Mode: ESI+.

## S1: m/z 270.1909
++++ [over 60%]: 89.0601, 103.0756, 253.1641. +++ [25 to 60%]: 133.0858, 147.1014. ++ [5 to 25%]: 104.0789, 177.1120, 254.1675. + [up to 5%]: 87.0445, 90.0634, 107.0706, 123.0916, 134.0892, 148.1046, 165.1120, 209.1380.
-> 2,5,8,11,14-Pentaoxahexadecan-16-ol, COCCOCCOCCOCCOCCO; C11H24O6, [M+NH4]+. No standard was run. Likely class: Organooxygen compounds. Confidence 0.95. Observed at 1.8 min.
Structure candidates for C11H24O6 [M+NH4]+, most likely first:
  95% 2,5,8,11,14-Pentaoxahexadecan-16-ol, COCCOCCOCCOCCOCCO
  5% none of these
Peaks:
  89.0601 C4H9O2+
  103.0756 C5H11O2+ (*CCOCCOC)
  147.1014 C7H15O3+ (*CCOCCOCCOC)
  177.1120 C8H17O4+ loss of C3H11NO2
  253.1641 C11H25O6+ loss of NH3

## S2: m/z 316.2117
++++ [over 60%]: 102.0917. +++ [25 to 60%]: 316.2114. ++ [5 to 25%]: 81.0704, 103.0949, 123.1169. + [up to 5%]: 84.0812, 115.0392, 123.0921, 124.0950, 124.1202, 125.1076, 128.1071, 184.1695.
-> Ion C16H30NO5+, likely [M+H]+ of C16H29NO5; structure open. Likely class: Fatty Acyls. Confidence 0.92. Observed at 1.8 min.
Structure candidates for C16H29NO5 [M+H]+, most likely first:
  11% COC(=O)CCC(=O)OCCN1C(C)(C)CC(O)CC1(C)C
  3% CC1(C)CC(OC(=O)CCCC(=O)O)CC(C)(C)N1CCO (in silico)
  3% COC(=O)CCC(=O)OC1CC(C)(C)N(CCO)C(C)(C)C1 (in silico)
  83% none of these
Peaks:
  81.0704 C6H9+
  84.0812 C5H10N+
  102.0917 C5H12NO+
  123.1169 C9H15+
  128.1071 C7H14NO+
  316.2114 precursor

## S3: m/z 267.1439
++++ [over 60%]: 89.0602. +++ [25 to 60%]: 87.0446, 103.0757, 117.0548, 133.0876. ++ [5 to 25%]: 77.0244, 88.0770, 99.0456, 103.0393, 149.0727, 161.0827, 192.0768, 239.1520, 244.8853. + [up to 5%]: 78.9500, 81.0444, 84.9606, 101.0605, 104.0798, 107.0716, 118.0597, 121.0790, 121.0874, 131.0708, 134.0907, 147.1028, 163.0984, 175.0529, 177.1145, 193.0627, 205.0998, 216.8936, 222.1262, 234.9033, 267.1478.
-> Ion C11H23O7+, likely [M+H]+ of C11H22O7; structure open. Confidence 0.98. Observed at 1.8 min.
Structure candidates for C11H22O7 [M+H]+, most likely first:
  11% O=COCCOCCOCCOCCOCCO (in silico)
  89% none of these
Peaks:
  77.0244 C2H5O3+
  87.0446 C4H7O2+
  89.0602 C4H9O2+
  99.0456 C5H7O2+
  103.0393 C4H7O3+
  103.0757 C5H11O2+
  117.0548 C5H9O3+
  147.1028 C7H15O3+
  161.0827 C7H13O4+
  163.0984 C7H15O4+
  239.1520 C10H23O6+ loss of CO

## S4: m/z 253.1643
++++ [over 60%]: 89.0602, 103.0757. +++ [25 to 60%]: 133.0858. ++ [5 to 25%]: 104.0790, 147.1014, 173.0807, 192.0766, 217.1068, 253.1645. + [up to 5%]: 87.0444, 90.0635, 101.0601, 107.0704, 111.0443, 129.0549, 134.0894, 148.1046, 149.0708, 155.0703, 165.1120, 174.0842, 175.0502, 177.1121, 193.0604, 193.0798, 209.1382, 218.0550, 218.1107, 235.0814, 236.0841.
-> Ion C11H25O6+, likely [M+H]+ of C11H24O6; structure open. Likely class: Organooxygen compounds. Confidence 0.99. Observed at 1.9 min.
Structure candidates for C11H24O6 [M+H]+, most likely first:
  19% 2,5,8,11,14-Pentaoxahexadecan-16-ol, COCCOCCOCCOCCOCCO
  81% none of these
Peaks:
  89.0602 C4H9O2+
  103.0757 C5H11O2+
  147.1014 C7H15O3+
  173.0807 C8H13O4+ loss of C3H12O2
  177.1121 C8H17O4+ loss of C3H8O2
  253.1645 precursor

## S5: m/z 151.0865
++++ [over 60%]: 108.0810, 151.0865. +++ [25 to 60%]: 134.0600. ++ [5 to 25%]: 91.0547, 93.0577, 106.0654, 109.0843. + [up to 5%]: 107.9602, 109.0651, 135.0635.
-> Ion C8H11N2O+, likely [M+H]+ of C8H10N2O; structure open. Likely class: Benzene and substituted derivatives. Confidence 0.99. Observed at 1.9 min.
Structure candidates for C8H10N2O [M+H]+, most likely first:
  16% (4-methylphenyl)urea, Cc1ccc(NC(N)=O)cc1
  5% (3-methylphenyl)urea, Cc1cccc(NC(N)=O)c1
  5% (2-methylphenyl)urea, Cc1ccccc1NC(N)=O
  74% none of these
Peaks:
  91.0547 C7H7+ loss of CH4N2O
  106.0654 C7H8N+ loss of CH3NO
  108.0810 C7H10N+ loss of HNCO
  109.0651 C7H9O+ loss of CH2N2
  134.0600 C8H8NO+ loss of NH3
  151.0865 precursor

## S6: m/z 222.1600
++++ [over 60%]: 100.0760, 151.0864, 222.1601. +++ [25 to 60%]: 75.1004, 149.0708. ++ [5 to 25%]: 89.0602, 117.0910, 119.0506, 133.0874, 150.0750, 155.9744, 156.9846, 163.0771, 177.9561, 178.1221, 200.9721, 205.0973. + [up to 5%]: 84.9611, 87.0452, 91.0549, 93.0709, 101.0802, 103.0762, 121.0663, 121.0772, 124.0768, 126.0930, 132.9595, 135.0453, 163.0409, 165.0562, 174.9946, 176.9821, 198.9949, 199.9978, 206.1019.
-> Ion C12H20N3O+, likely [M+H]+ of C12H19N3O; structure open. Likely class: Benzene and substituted derivatives. Confidence 0.97. Observed at 1.9 min.
Structure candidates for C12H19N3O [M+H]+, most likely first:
  12% 3-(3-amino-4-methylphenyl)-1,1-diethylurea, CCN(CC)C(=O)Nc1ccc(C)c(N)c1
  11% 3-(3-amino-2-methylphenyl)-1,1-diethylurea, CCN(CC)C(=O)Nc1cccc(N)c1C
  8% 3-(5-amino-2-methylphenyl)-1,1-diethylurea, CCN(CC)C(=O)Nc1cc(N)ccc1C
  69% none of these
Peaks:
  100.0760 C5H10NO+
  119.0506 C8H7O+
  126.0930 C7H12NO+ loss of C5H8N2
  149.0708 C8H9N2O+ loss of C4H11N
  151.0864 C8H11N2O+ loss of C4H9N
  178.1221 C11H16NO+ loss of CH4N2
  222.1601 precursor

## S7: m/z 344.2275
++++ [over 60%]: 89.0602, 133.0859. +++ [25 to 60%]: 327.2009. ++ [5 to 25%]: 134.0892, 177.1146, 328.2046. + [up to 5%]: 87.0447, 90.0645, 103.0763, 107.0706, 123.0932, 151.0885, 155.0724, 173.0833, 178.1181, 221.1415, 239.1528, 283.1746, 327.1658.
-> heptaethylene glycol, OCCOCCOCCOCCOCCOCCOCCO; C14H30O8, [M+NH4]+. No standard was run. Likely class: Organooxygen compounds. Confidence 0.96. Observed at 1.9 min.
Structure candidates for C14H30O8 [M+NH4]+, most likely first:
  96% heptaethylene glycol, OCCOCCOCCOCCOCCOCCOCCO
  4% none of these
Peaks:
  89.0602 C4H9O2+ (*CCOCCO)
  327.2009 C14H31O8+ loss of NH3

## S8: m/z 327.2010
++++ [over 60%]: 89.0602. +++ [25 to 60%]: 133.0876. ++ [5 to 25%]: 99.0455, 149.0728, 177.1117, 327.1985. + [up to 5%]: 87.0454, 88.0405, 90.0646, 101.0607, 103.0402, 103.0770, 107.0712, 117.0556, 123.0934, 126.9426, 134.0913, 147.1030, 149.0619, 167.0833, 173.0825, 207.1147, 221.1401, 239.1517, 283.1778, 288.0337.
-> heptaethylene glycol, OCCOCCOCCOCCOCCOCCOCCO; C14H30O8, [M+H]+. No standard was run. Likely class: Organooxygen compounds. Confidence 0.98. Observed at 1.9 min.
Structure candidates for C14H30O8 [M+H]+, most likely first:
  98% heptaethylene glycol, OCCOCCOCCOCCOCCOCCOCCO
  2% none of these
Peaks:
  87.0454 C4H7O2+
  89.0602 C4H9O2+ (*CCOCCO)
  99.0455 C5H7O2+
  103.0770 C5H11O2+
  177.1117 C8H17O4+ (*CCOCCOCCOCCO)
  327.1985 precursor

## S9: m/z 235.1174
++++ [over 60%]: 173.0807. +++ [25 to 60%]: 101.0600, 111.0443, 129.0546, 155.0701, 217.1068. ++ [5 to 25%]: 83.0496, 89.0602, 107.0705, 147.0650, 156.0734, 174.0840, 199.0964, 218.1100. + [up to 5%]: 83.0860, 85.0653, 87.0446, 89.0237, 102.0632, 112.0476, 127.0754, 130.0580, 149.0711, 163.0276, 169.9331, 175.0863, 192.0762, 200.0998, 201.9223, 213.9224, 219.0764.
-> Ion C10H19O6+, likely [M+H]+ of C10H18O6; structure open. Likely class: Hydroxy acids and derivatives. Confidence 0.99. Observed at 1.9 min.
Structure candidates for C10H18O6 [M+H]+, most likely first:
  52% 6-[2-(2-hydroxyethoxy)ethoxy]-6-oxohexanoic acid, O=C(O)CCCCC(=O)OCCOCCO
  18% bis(2-hydroxyethyl) hexanedioate, O=C(CCCCC(=O)OCCO)OCCO
  30% none of these
Peaks:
  83.0496 C5H7O+
  89.0602 C4H9O2+
  101.0600 C5H9O2+
  107.0705 C4H11O3+
  111.0443 C6H7O2+
  129.0546 C6H9O3+
  147.0650 C6H11O4+ loss of C4H8O2
  173.0807 C8H13O4+ loss of C2H6O2
  199.0964 C10H15O4+ loss of 2 H2O
  217.1068 C10H17O5+ loss of H2O

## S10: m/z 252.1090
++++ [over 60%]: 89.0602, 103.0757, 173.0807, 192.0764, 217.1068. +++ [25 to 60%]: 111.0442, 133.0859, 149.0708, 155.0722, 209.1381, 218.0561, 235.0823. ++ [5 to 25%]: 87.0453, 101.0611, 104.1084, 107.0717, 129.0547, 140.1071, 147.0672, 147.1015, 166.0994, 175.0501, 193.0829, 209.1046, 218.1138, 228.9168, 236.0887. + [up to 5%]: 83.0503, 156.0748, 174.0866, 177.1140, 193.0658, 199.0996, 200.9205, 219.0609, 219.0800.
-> Ion C10H14N5O3+, likely [M+H]+ of C10H13N5O3; structure open. Likely class: Benzene and substituted derivatives. Confidence 0.95. Observed at 2.0 min.
Peaks:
  83.0503 C5H7O+
  87.0453 C4H7O2+
  89.0602 C4H9O2+
  101.0611 C5H9O2+
  103.0757 C5H11O2+
  107.0717 C4H11O3+
  111.0442 C6H7O2+
  129.0547 C6H9O3+
  140.1071 C8H14NO+
  147.0672 C7H7N4+
  149.0708 C8H9N2O+
  166.0994 C8H12N3O+ loss of C2H2N2O2
  173.0807 C9H9N4+ loss of CH5NO3
  175.0501 C9H7N2O2+ loss of CH7N3O
  192.0764 C9H10N3O2+ loss of CH4N2O
  209.1046 C9H13N4O2+ loss of HNCO
  235.0823 C10H11N4O3+ loss of NH3

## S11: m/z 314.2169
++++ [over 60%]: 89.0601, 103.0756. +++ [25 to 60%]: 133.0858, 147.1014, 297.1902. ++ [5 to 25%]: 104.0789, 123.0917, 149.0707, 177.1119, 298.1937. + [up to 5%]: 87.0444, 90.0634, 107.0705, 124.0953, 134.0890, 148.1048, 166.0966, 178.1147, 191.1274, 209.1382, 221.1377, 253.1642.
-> Ion C13H32NO7+, likely [M+NH4]+ of C13H28O7; structure open. Likely class: Organooxygen compounds. Confidence 1.00. Observed at 2.0 min.
Structure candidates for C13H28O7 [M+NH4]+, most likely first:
  50% hexaethylene glycol monomethyl ether, COCCOCCOCCOCCOCCOCCO
  50% none of these
Peaks:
  89.0601 C4H9O2+
  103.0756 C5H11O2+
  147.1014 C7H15O3+
  297.1902 C13H29O7+ loss of NH3

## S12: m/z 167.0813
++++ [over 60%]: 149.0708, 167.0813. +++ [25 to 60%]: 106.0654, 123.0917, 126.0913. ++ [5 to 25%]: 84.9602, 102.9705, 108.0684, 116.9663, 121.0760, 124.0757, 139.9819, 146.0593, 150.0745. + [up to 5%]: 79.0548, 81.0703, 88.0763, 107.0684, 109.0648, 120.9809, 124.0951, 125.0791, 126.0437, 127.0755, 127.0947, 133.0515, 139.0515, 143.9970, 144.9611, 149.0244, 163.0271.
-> Ion C8H11N2O2+, likely [M+H]+ of C8H10N2O2; structure open. Confidence 0.95. Observed at 2.0 min.
Peaks:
  106.0654 C7H8N+ loss of CH3NO2
  121.0760 C7H9N2+ loss of CH2O2
  123.0917 C7H11N2+ loss of CO2
  124.0757 C7H10NO+ loss of HNCO
  149.0708 C8H9N2O+ loss of H2O
  167.0813 precursor

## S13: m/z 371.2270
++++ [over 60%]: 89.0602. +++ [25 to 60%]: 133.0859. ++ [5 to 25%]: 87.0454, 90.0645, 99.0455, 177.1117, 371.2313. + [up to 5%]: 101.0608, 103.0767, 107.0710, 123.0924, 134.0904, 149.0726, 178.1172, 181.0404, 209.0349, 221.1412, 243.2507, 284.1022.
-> Octaethylene glycol, OCCOCCOCCOCCOCCOCCOCCOCCO; C16H34O9, [M+H]+. No standard was run. Likely class: Organooxygen compounds. Confidence 0.91. Observed at 2.1 min.
Structure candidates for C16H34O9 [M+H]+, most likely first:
  91% Octaethylene glycol, OCCOCCOCCOCCOCCOCCOCCOCCO
  9% none of these
Peaks:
  87.0454 C4H7O2+
  89.0602 C4H9O2+ (*CCOCCO)
  99.0455 C5H7O2+
  103.0767 C5H11O2+
  177.1117 C8H17O4+ (*CCOCCOCCOCCO)
  371.2313 precursor

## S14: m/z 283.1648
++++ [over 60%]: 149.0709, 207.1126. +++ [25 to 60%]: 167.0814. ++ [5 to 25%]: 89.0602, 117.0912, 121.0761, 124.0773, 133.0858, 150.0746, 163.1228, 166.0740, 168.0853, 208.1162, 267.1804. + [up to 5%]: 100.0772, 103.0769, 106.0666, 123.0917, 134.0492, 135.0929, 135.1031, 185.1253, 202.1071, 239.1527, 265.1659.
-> Ion C14H23N2O4+, likely [M+H]+ of C14H22N2O4; structure open. Likely class: Benzene and substituted derivatives. Confidence 0.98. Observed at 2.2 min.
Peaks:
  117.0912 C6H13O2+
  121.0761 C7H9N2+
  123.0917 C7H11N2+
  124.0773 C7H10NO+
  135.1031 C6H15O3+
  149.0709 C8H9N2O+
  163.1228 C10H15N2+
  167.0814 C8H11N2O2+
  207.1126 C11H15N2O2+ loss of C3H8O2

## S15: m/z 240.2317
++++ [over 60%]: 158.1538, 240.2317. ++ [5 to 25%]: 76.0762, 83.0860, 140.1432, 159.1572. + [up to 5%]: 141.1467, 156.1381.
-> Ion C15H30NO+, likely [M+H]+ of C15H29NO; structure open. Likely class: Organonitrogen compounds. Confidence 0.96. Observed at 2.2 min.
Structure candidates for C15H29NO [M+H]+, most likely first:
  7% N-(2-cyclohexyloxypropyl)cyclohexanamine, CC(CNC1CCCCC1)OC1CCCCC1
  6% 1-(dicyclohexylamino)propan-2-ol, CC(O)CN(C1CCCCC1)C1CCCCC1
  6% N-(2-cyclohexyloxyethyl)-N-methylcyclohexanamine, CN(CCOC1CCCCC1)C1CCCCC1
  81% none of these
Peaks:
  76.0762 C3H10NO+
  83.0860 C6H11+
  140.1432 C9H18N+
  158.1538 C9H20NO+ loss of C6H10
  240.2317 precursor

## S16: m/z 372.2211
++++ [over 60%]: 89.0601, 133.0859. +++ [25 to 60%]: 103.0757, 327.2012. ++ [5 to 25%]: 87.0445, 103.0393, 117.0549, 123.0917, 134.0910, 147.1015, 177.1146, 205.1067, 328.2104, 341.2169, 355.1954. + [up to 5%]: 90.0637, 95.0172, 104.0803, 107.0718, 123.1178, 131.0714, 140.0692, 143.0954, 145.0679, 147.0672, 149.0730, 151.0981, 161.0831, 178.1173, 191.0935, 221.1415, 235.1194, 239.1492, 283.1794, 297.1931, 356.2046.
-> Ion C15H34NO9+, likely [M+NH4]+ of C15H30O9; structure open. Likely class: Carboxylic acids and derivatives. Confidence 0.96. Observed at 2.2 min.
Structure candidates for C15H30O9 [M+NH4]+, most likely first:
  43% O=C(O)CCOCCOCCOCCOCCOCCOCCO
  9% COC(=O)COCCOCCOCCOCCOCCOCCO
  48% none of these
Peaks:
  87.0445 C4H7O2+
  89.0601 C4H9O2+
  103.0393 C4H7O3+
  103.0757 C5H11O2+
  117.0549 C5H9O3+
  147.1015 C7H15O3+
  239.1492 C10H23O6+
  327.2012 C14H31O8+ loss of CH3NO
  355.1954 C15H31O9+ loss of NH3

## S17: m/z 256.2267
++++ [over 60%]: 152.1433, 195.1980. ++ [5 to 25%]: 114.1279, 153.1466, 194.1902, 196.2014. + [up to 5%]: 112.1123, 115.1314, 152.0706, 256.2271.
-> Composition C15H30NO2+; not identified further. Confidence 0.99. Observed at 2.3 min.
Peaks:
  114.1279 C7H16N+
  152.1433 C10H18N+
  194.1902 C13H24N+ loss of C2H6O2
  256.2271 precursor

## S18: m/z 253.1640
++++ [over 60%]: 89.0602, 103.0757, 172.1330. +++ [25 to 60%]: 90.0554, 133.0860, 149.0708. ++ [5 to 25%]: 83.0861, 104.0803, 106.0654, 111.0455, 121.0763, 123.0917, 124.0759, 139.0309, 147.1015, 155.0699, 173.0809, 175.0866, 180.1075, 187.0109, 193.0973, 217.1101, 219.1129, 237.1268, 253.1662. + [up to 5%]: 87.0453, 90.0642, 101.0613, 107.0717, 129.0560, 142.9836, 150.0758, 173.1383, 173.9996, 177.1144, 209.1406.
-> Ion C11H25O6+, likely [M+H]+ of C11H24O6; structure open. Likely class: Organooxygen compounds. Confidence 1.00. Observed at 2.3 min.
Structure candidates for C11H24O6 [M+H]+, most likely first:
  11% 2,5,8,11,14-Pentaoxahexadecan-16-ol, COCCOCCOCCOCCOCCO
  89% none of these
Peaks:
  83.0861 C6H11+
  89.0602 C4H9O2+
  101.0613 C5H9O2+
  103.0757 C5H11O2+
  111.0455 C6H7O2+
  147.1015 C7H15O3+
  173.0809 C8H13O4+ loss of C3H12O2
  253.1662 precursor

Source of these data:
Organism: Homo sapiens
MS platform: Q Exactive
Preparation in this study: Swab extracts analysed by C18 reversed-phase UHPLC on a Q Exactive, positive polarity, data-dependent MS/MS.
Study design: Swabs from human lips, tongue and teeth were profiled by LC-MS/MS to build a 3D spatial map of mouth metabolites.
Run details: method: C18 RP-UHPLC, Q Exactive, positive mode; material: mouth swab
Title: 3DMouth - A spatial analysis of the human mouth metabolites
Tags: Human, Swab, Mouth, Teeth
MassIVE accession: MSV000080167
